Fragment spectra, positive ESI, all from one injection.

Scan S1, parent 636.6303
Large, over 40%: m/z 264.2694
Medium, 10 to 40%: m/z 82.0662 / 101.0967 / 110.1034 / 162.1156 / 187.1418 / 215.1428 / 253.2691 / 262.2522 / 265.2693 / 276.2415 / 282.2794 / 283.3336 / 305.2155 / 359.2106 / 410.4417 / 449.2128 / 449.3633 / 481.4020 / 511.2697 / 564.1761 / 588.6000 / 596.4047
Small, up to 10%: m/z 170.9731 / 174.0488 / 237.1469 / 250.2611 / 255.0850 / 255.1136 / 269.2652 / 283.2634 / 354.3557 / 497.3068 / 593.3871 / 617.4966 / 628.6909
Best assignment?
ceramide; Cer 18:1;O2/23:0; C41H81NO3; [M+H]+. Double-bond positions are not determined. Elutes at 10.4 min.
Annotated peaks: 82.0662: C5H8N+; 101.0967: C6H13O+; 262.2522: C18H32N+; 264.2694: C18H34N+; 282.2794: C18H36NO+; 283.2634: C18H35O2+; 283.3336: C20H43+

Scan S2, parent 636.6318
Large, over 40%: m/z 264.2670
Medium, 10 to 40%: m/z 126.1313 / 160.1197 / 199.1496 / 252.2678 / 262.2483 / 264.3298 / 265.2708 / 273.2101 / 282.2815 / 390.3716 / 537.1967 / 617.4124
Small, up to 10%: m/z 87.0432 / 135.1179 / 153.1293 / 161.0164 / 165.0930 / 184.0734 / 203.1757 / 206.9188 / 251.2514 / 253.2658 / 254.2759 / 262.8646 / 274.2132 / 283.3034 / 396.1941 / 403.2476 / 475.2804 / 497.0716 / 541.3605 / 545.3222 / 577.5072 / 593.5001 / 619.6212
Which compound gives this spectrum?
[M+H]+ of Cer 18:1;O2/23:0, C41H81NO3 (rule-based lipid annotation). Elutes at 10.7 min.
Annotated peaks: 87.0432: C4H7O2+; 135.1179: C10H15+; 199.1496: C15H19+; 252.2678: C17H34N+; 264.2670: C18H34N+; 282.2815: C18H36NO+

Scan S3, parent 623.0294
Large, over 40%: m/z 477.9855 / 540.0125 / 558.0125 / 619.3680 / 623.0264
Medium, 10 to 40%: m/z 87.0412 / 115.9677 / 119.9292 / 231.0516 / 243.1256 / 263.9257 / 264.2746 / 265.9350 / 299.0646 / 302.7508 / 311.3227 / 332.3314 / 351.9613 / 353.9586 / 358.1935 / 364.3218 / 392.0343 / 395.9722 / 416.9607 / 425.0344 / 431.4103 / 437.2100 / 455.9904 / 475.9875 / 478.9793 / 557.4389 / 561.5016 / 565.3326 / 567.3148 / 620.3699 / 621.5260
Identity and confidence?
No confident match or formula. Elutes at 12.5 min.

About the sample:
Species named by the depositors: Homo sapiens
Mass spectrometer: maXis
Preparation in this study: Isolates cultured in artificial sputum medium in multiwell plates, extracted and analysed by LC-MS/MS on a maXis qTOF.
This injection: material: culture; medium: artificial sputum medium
Project: CF Strains ASM Media
MassIVE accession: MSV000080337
